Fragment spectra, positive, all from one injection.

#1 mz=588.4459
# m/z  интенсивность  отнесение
111.0440  3
129.0542  4  C6H9O3+
201.1114  11  C10H17O4+
313.2372  100  C18H33O4+
459.2948  2
571.4197  34  C32H59O8+ (loss of NH3)
588.4456  69  C32H62NO8+ (precursor)
ID: Best ion formula, uncertain: C32H62NO8+. RT 4.2 min.

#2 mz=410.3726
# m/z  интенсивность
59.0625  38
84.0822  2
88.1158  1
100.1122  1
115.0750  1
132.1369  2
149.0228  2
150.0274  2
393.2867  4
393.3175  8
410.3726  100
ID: No annotation. RT 2.1 min.

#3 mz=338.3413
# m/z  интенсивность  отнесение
55.0576  2
57.0729  2
69.0716  3
81.0717  2
83.0862  4  C6H11+
95.0865  2  C7H11+
97.1022  3  C7H13+
121.1014  2  C9H13+
135.1167  4  C10H15+
149.1321  3  C11H17+
163.1480  2  C12H19+
303.3034  12  C22H39+ (loss of H2O + NH3)
321.3146  21  C22H41O+ (loss of NH3)
338.3417  100  C22H44NO+ (precursor)
ID: The ion is C22H44NO+. RT 4.5 min.

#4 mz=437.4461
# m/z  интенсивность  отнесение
55.0569  2
83.0874  7
88.1138  5
100.1124  100  C6H14N+
149.0247  6
150.0271  2
375.2744  5
376.2811  2
377.2914  32
392.2866  7
437.4455  60  C28H57N2O+ (precursor)
ID: Ion C28H57N2O+, likely [M+H]+ of C28H56N2O; structure open. RT 4.5 min.

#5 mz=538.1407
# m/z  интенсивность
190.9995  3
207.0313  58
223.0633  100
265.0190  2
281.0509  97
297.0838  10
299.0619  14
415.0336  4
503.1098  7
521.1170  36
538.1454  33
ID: No annotation. RT 4.4 min.

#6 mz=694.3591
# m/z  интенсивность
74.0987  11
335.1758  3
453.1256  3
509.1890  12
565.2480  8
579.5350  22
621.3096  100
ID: Unknown. RT 4.8 min.

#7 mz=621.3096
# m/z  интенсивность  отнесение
215.1431  2  C15H19O+
223.0516  8  C11H12O3P+
243.1749  1
271.2058  5  C19H27O+
279.1145  8  C15H20O3P+
297.1252  1
335.1778  8
397.0608  3  C17H19O7P2+
433.1544  4  C19H31O7P2+
453.1223  13  C21H27O7P2+
509.1856  42  C25H35O7P2+
565.2468  28  C29H43O7P2+ (loss of C4H8)
619.3314  1
621.3088  100  C33H51O7P2+ (precursor)
ID: Ion C33H51O7P2+, likely [M+H]+ of C33H50O7P2; structure open. RT 4.8 min.
Ranked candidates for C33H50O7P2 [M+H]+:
CC(C)(C)c1ccc(OP2OCC3(CO2)COP(=O)(Oc2ccc(C(C)(C)C)cc2C(C)(C)C)OC3)c(C(C)(C)C)c1: 0.30
CC(C)(C)c1ccc(OP2(=O)OCC3(CO2)COP(=O)(c2ccc(C(C)(C)C)cc2C(C)(C)C)OC3)c(C(C)(C)C)c1 (in silico): 0.04
something else: 0.66

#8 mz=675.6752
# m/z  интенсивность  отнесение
303.3054  6  C22H39+
321.3142  11  C22H41O+
338.3412  100  C22H44NO+
675.6714  47  C44H87N2O2+ (precursor)
ID: The ion is C44H87N2O2+. Class: Fatty Acyls. RT 4.6 min.

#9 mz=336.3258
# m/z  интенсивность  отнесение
55.0572  3
67.0561  2
69.0721  4
81.0710  4  C6H9+
83.0866  3  C6H11+
95.0862  5  C7H11+
97.1015  2  C7H13+
109.1020  4  C8H13+
121.1016  2  C9H13+
123.1171  3  C9H15+
135.1168  3  C10H15+
301.2879  14  C22H37+ (loss of H2O + NH3)
319.2995  48  C22H39O+ (loss of NH3)
336.3261  100  C22H42NO+ (precursor)
ID: The ion is C22H42NO+. RT 3.9 min.

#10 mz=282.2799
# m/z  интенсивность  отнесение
55.0571  3
57.0725  2
69.0723  4
81.0713  2
83.0865  4  C6H11+
97.1023  3  C7H13+
121.1010  3  C9H13+
135.1169  3  C10H15+
149.1322  3  C11H17+
163.1469  3
180.9775  3
247.2420  12  C18H31+ (loss of H2O + NH3)
265.2528  13  C18H33O+ (loss of NH3)
282.2785  100  C18H36NO+ (precursor)
ID: The ion is C18H36NO+. Class: Fatty Acyls. RT 2.8 min.

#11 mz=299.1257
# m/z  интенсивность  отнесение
57.0726  4
79.0707  3
85.1042  3
96.9478  13
96.9654  3
130.9383  84  H4O2PS2+
153.0059  5
153.0173  2
155.0870  5
187.0007  100  C4H12O2PS2+
243.0640  51  C8H20O2PS2+ (loss of C4H8)
282.2776  20
299.1288  56  C12H28O2PS2+ (precursor)
ID: Ion C12H28O2PS2+, likely [M+H]+ of C12H27O2PS2; structure open. RT 2.9 min.
Ranked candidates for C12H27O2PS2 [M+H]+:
1-bis(butylsulfanyl)phosphoryloxybutane, CCCCOP(=O)(SCCCC)SCCCC: 0.08
CC(C)COP(=O)(SCC(C)C)SCC(C)C: 0.08
2-bis(butan-2-ylsulfanyl)phosphoryloxybutane, CCC(C)OP(=O)(SC(C)CC)SC(C)CC: 0.03
something else: 0.81

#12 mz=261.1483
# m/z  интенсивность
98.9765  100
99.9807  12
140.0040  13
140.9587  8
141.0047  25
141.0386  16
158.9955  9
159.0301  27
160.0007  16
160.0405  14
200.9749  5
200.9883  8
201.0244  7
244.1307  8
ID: Not annotated. RT 3.5 min.

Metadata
Sample origin: Homo sapiens
Material: plasma
Title: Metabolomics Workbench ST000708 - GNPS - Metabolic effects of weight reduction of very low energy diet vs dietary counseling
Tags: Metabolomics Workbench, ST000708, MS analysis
